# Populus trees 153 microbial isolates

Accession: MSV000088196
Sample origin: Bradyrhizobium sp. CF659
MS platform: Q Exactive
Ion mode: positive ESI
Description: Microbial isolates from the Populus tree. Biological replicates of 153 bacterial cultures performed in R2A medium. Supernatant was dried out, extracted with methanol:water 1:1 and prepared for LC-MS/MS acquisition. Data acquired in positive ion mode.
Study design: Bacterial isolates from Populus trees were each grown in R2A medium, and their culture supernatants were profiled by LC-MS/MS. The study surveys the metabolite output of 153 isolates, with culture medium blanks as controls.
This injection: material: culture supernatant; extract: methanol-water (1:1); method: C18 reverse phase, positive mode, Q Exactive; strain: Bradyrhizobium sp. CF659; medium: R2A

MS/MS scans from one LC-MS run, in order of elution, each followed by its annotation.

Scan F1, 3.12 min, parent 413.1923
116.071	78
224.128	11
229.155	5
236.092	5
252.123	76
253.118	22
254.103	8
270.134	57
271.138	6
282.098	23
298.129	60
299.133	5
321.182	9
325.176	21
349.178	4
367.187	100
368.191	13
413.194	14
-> Peaks explained: 367.187 C18H27N2O6+, 116.071 C5H10NO2+. C19H29N2O8+; most likely C19H28N2O8 as [M+H]+. No structure assigned. Class: Carboxylic acids and derivatives.

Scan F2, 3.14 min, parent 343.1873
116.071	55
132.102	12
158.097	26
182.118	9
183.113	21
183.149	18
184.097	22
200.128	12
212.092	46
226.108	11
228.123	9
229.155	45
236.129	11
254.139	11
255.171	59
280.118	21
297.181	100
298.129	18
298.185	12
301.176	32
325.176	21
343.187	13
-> Main product ions: 297.181 C15H25N2O4+, 255.171 C13H23N2O3+, 116.071 C5H10NO2+. C16H27N2O6+; most likely C16H26N2O6 as [M+H]+. No structure assigned.

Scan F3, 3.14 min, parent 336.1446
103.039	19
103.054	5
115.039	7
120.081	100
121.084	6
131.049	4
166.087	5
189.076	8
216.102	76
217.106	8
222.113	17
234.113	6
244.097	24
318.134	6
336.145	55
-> Fragments: 244.097 C14H14NO3+, 222.113 C12H16NO3+, 216.102 C13H14NO2+, 103.039 C4H7O3+. Composition C17H22NO6+; not identified further.
